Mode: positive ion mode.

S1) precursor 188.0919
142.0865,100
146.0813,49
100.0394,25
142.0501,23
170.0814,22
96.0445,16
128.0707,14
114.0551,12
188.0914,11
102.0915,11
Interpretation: Ion formula C8H14NO4+; adduct and structure open. Estimated probability 1.00. Retention time: 2.6 min.
Peak assignments: 96.0445 = C5H6NO+; 100.0394 = C4H6NO2+; 102.0915 = C5H12NO+; 114.0551 = C5H8NO2+; 128.0707 = C6H10NO2+; 142.0501 = C6H8NO3+; 142.0865 = C7H12NO2+; 146.0813 = C6H12NO3+; 170.0814 = C8H12NO3+; 188.0914 = precursor

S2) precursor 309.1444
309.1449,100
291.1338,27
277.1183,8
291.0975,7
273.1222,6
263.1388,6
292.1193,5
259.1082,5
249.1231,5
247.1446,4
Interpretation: Ion formula C15H21N2O5+; adduct and structure open. Estimated probability 1.00. Retention time: 2.6 min.
Peak assignments: 247.1446 = C14H19N2O2+; 249.1231 = C13H17N2O3+; 259.1082 = C14H15N2O3+; 263.1388 = C14H19N2O3+; 277.1183 = C14H17N2O4+; 291.1338 = C15H19N2O4+; 292.1193 = C15H18NO5+; 309.1449 = precursor

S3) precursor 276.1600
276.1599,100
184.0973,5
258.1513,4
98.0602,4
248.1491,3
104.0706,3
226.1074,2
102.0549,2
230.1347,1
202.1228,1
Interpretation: Ion formula C16H22NO3+; adduct and structure open. Estimated probability 0.98. Retention time: 2.6 min.
Peak assignments: 98.0602 = C5H8NO+; 102.0549 = C4H8NO2+; 104.0706 = C4H10NO2+; 184.0973 = C9H14NO3+; 202.1228 = C13H16NO+; 276.1599 = precursor

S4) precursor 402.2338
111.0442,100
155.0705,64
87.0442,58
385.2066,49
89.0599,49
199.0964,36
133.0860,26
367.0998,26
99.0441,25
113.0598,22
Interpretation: C16H36NO10+; most likely C16H32O10 as [M+NH4]+. No structure assigned. Likely class: Organooxygen compounds. Estimated probability 0.99. Retention time: 2.7 min.
Peak assignments: 87.0442 = C4H7O2+; 89.0599 = C4H9O2+; 99.0441 = C5H7O2+; 111.0442 = C6H7O2+; 113.0598 = C6H9O2+; 133.0860 = C6H13O3+; 155.0705 = C8H11O3+; 199.0964 = C10H15O4+; 385.2066 = C16H33O10+

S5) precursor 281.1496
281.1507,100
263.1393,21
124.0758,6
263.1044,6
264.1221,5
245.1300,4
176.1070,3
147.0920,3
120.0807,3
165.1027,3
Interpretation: Ion formula C14H21N2O4+; adduct and structure open. Estimated probability 0.95. Retention time: 2.7 min.
Peak assignments: 120.0807 = C8H10N+; 124.0758 = C7H10NO+; 147.0920 = C9H11N2+; 165.1027 = C9H13N2O+; 176.1070 = C11H14NO+; 263.1393 = C14H19N2O3+; 281.1507 = precursor

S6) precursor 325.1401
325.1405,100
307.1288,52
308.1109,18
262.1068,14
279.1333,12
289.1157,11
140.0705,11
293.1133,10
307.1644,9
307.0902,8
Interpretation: Ion formula C15H21N2O6+; adduct and structure open. Estimated probability 0.99. Retention time: 2.7 min.
Peak assignments: 140.0705 = C7H10NO2+; 262.1068 = C14H16NO4+; 279.1333 = C14H19N2O4+; 293.1133 = C14H17N2O5+; 307.1288 = C15H19N2O5+; 325.1405 = precursor

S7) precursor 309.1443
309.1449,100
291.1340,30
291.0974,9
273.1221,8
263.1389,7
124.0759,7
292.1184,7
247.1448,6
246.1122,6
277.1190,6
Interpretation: Ion formula C15H21N2O5+; adduct and structure open. Estimated probability 0.99. Retention time: 2.7 min.
Peak assignments: 124.0759 = C7H10NO+; 246.1122 = C14H16NO3+; 247.1448 = C14H19N2O2+; 263.1389 = C14H19N2O3+; 277.1190 = C14H17N2O4+; 291.1340 = C15H19N2O4+; 292.1184 = C15H18NO5+; 309.1449 = precursor

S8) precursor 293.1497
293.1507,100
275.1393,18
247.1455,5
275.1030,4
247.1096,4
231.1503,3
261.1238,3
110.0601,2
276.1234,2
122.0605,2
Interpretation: Ion formula C15H21N2O4+; adduct and structure open. Estimated probability 0.99. Retention time: 2.8 min.
Peak assignments: 110.0601 = C6H8NO+; 122.0605 = C7H8NO+; 231.1503 = C14H19N2O+; 261.1238 = C14H17N2O3+; 275.1393 = C15H19N2O3+; 276.1234 = C15H18NO4+; 293.1507 = precursor

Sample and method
Source given for the study: environmental samples
Mass spectrometer: Q Exactive
Extract: solid-phase extraction (PPL)
Material: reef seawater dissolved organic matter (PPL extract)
Setting: coral reef, Moorea
Project: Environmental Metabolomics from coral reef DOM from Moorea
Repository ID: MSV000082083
